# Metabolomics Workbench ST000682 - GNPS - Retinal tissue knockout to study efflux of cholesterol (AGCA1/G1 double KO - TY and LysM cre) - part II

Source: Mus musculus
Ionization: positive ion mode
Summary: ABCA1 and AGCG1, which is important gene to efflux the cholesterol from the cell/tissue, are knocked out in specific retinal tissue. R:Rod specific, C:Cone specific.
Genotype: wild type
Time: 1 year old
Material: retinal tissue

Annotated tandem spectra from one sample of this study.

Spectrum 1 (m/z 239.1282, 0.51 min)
239.1282 11 precursor
218.9412 4
163.0750 100 C10H11O2+
136.9403 30
105.0344 28 C7H5O+
59.0510 21
Best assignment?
C13H19O4+; most likely C13H18O4 as [M+H]+. No structure assigned. Class: Benzene and substituted derivatives.
Candidates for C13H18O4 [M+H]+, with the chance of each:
  1-(2-hydroxypropoxy)propan-2-yl benzoate, CC(O)COCC(C)OC(=O)c1ccccc1 (17%)
  1-(1-hydroxypropan-2-yloxy)propan-2-yl benzoate, CC(CO)OCC(C)OC(=O)c1ccccc1 (5%)
  2-(2-hydroxypropoxy)propyl benzoate, CC(O)COC(C)COC(=O)c1ccccc1 (3%)
  3-(3-hydroxypropoxy)propyl benzoate, O=C(OCCCOCCCO)c1ccccc1 (3%)
  not listed (72%)

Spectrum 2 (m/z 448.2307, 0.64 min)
448.2330 6 precursor
431.2053 41 C24H31O7+
353.0789 7
315.1231 3
297.1338 88 C15H21O6+
279.1232 18 C15H19O5+
151.0748 5 C9H11O2+
149.0597 4
133.0650 100 C9H9O+
Annotation?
C24H34NO7+; most likely C24H30O7 as [M+NH4]+. No structure assigned.

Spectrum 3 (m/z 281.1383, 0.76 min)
281.1384 21 precursor
279.1594 6
205.0869 10 C12H13O3+
151.0296 4
150.0268 4
149.0238 100 C8H5O3+
147.0661 6 C6H11O4+
135.0808 52 C9H11O+
133.0658 31 C9H9O+
129.0548 4 C6H9O3+
121.0295 4 C7H5O2+
107.0861 9 C8H11+
69.0359 8
Identity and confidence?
Composition C15H21O5+; not identified further. Class: Benzene and substituted derivatives.

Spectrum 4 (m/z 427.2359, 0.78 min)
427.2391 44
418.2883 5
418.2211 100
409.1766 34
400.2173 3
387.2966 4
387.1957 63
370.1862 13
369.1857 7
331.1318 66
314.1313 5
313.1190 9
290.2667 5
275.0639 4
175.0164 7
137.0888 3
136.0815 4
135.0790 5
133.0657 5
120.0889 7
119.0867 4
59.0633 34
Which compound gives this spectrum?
Unknown.

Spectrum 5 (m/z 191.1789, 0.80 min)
191.1771 45
161.1398 13
149.9731 3
149.1326 32 C11H17+
149.0205 3
148.1233 6
135.1170 100 C10H15+
133.1021 44 C10H13+
131.9586 6
123.1175 8 C9H15+
121.1100 14
121.0995 38
120.0940 32
119.0868 54 C9H11+
117.0738 11
107.0891 5
93.0731 7
91.0547 13 C7H7+
83.0843 14
79.0565 12
69.0713 17
57.0697 11 C4H9+
55.0569 8
53.0413 11
Best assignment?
Composition C14H23+; not identified further.

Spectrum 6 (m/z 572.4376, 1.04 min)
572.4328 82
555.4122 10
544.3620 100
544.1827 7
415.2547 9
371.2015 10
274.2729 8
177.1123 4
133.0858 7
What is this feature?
Unknown.

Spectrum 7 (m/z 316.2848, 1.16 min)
311.2568 5
311.1961 6
299.2585 100 C18H35O3+
297.2480 6
281.2470 35 C18H33O2+
281.2148 3
281.1624 7
280.1653 4
279.2297 5
263.2374 21 C18H31O+
261.2209 4
253.2543 4
245.2253 15 C18H29+
235.2398 10
203.1821 4
179.1416 4
175.1492 3
165.1294 3
161.1308 6
155.1427 7 C10H19O+
151.0276 11
150.0248 18
149.1322 5 C11H17+
149.0240 16
141.1279 4 C9H17O+
137.1328 5 C10H17+
135.1171 4 C10H15+
123.1170 8 C9H15+
121.1007 3
119.0872 3
95.0866 6 C7H11+
81.0717 5
71.0877 3
69.0706 3
67.0560 3
57.0726 6
Best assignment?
C18H38NO3+; most likely C18H34O3 as [M+NH4]+. No structure assigned.
Candidates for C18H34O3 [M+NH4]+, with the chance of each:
  10-Oxooctadecanoic acid, CCCCCCCCC(=O)CCCCCCCCC(=O)O (11%)
  FA 18:1+1O, CCCCCCCCC1OC1CCCCCCCC(=O)O (11%)
  9-Oxooctadecanoic acid, CCCCCCCCCC(=O)CCCCCCCC(=O)O (10%)
  12-Oxooctadecanoic acid, CCCCCCC(=O)CCCCCCCCCCC(=O)O (4%)
  11-Oxooctadecanoic acid, CCCCCCCC(=O)CCCCCCCCCC(=O)O (4%)
  not listed (60%)

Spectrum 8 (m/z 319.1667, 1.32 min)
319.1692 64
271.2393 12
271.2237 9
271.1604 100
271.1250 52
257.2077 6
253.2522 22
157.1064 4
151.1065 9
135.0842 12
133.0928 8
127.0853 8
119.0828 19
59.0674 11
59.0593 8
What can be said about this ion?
Not annotated.

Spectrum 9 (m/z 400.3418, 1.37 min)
400.3425 100 precursor
383.2773 1
369.2048 12
358.3700 14
358.3350 1 C21H44NO3+
358.2610 3
341.2943 1
341.2678 4 C20H37O4+
341.0960 3
332.3332 7
332.2806 1 C18H38NO4+
315.2636 1
309.2367 1
309.2065 8
301.1479 1
292.9882 1
281.2531 2
281.2107 4
274.9751 1
269.2420 1
253.1406 1
249.1847 1
249.1089 2
239.2371 1 C16H31O+
237.1616 1
221.1165 1
193.1209 1
165.0542 1
149.0240 2
144.1020 1 C7H14NO2+
133.0654 3 C9H9O+
119.0859 3 C9H11+
88.1126 2 C5H14N+
85.0293 10 C4H5O2+
60.0828 1
59.0618 1
What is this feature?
Fragments are those of a acylcarnitine. Mass fits CAR 16:0, C23H45NO4, as [M+H]+.

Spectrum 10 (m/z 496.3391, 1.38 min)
496.3424 56 precursor
478.3324 4
454.3761 19
454.2971 4
454.1731 32
437.3535 8
400.3426 100 C23H46NO4+
369.2006 5
358.3663 7 C22H48NO2+
341.2705 4
332.3333 4
283.1776 12
184.0732 59 C5H15NO4P+
Which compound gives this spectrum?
Composition C24H51NO7P+; not identified further. Class: Glycerophospholipids.

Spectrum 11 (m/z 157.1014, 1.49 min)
157.1003 58 precursor
142.0770 100
141.0700 91 C11H9+
129.0685 5
128.0607 5
115.0543 31 C9H7+
What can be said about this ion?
Composition C12H13+; not identified further.

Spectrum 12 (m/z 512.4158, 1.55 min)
512.4171 100 precursor
496.3426 49
495.3905 10 C26H55O8+
478.3310 5
426.3589 2 C25H48NO4+
327.2023 49 C14H31O8+
283.1750 2
221.1393 2
184.0732 11
177.1120 6 C8H17O4+
133.0859 13 C6H13O3+
89.0604 5 C4H9O2+
Annotation?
C26H58NO8+; most likely C26H54O8 as [M+NH4]+. No structure assigned. Class: Organooxygen compounds.
Candidates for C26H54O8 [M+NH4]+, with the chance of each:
  Dodecylheptaglycol, CCCCCCCCCCCCOCCOCCOCCOCCOCCOCCOCCO (24%)
  CCCCCCCCCCC(C)OCCOCCOCCOCCOCCOCCOCCO (in silico) (4%)
  CCCCCCCC(CCCC)OCCOCCOCCOCCOCCOCCOCCO (4%)
  not listed (68%)

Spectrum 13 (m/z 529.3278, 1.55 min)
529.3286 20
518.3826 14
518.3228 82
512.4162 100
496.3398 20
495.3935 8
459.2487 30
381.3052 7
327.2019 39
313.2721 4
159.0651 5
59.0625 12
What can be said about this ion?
No annotation.

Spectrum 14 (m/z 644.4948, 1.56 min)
644.4953 100 precursor
642.4462 1
627.4703 3 C32H67O11+
577.3737 20
564.2970 1
547.2671 3
535.2748 1
533.3449 4
518.3301 1
512.4167 1
459.2814 22 C20H43O11+
415.2526 1 C18H39O10+
371.2292 1
265.1650 1
221.1382 2 C10H21O5+
177.1123 4 C8H17O4+
133.0860 6 C6H13O3+
89.0603 2 C4H9O2+
What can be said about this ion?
C32H70NO11+; most likely C32H66O11 as [M+NH4]+. No structure assigned. Class: Organooxygen compounds.
Candidates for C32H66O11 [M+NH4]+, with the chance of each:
  CCCCCCCCCCCCOCCOCCOCCOCCOCCOCCOCCOCCOCCOCCO (24%)
  CCCCCCCCCCC(C)OCCOCCOCCOCCOCCOCCOCCOCCOCCOCCO (in silico) (4%)
  CC(C)CC(C)CC(CC(C)C)OCCOCCOCCOCCOCCOCCOCCOCCOCCOCCO (3%)
  not listed (69%)

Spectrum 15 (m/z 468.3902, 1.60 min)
468.3905 100 precursor
451.3631 23 C24H51O7+
397.2976 4
346.2765 3
283.1756 81 C12H27O7+
239.1490 3
177.1124 9
133.0863 20
89.0610 8
What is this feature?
C24H54NO7+; most likely C24H50O7 as [M+NH4]+. No structure assigned. Class: Organooxygen compounds.
Candidates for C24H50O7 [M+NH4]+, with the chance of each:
  Hexaethylene glycol monododecyl ether, CCCCCCCCCCCCOCCOCCOCCOCCOCCOCCO (45%)
  CCCCCCCCCCC(C)OCCOCCOCCOCCOCCOCCO (in silico) (4%)
  CCCCCCCC(CCCC)OCCOCCOCCOCCOCCOCCO (3%)
  not listed (48%)

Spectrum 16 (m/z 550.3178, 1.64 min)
533.2916 35 C28H46KO7+
503.4225 4
503.2501 14
473.3460 100
473.2638 47 C26H42KO5+
461.1790 4
454.2948 6
454.1744 7
445.2955 7
445.1897 5
436.2922 3
433.1553 4
429.3171 14 C26H46KO2+
424.3713 4
413.1963 6 C19H34KO7+
309.1317 7 C16H21O6+
279.1213 3
237.1632 12
184.0720 3
135.0807 7 C9H11O+
133.0645 9 C9H9O+
119.0856 37 C9H11+
Annotation?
The ion is best explained as C28H49KNO7+.

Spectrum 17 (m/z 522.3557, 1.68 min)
522.3557 51 precursor
510.3555 99
504.3425 4
492.3445 5 C25H51NO6P+
184.0730 100 C5H15NO4P+
What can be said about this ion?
Composition C26H53NO7P+; not identified further. Class: Glycerophospholipids.

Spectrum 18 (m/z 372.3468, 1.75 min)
372.3467 83 precursor
355.2221 4
355.1880 6
355.1065 8
337.3198 4
305.2466 10
283.2649 100 C18H35O2+
205.1267 17
159.1169 7 C12H15+
133.0644 35
123.1195 3
59.0652 7
57.0717 3
What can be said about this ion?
Composition C22H46NO3+; not identified further.
Candidates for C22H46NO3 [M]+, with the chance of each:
  2-hexadecanoyloxyethyl-(2-hydroxyethyl)-dimethylazanium, CCCCCCCCCCCCCCCC(=O)OCC[N+](C)(C)CCO (30%)
  not listed (70%)
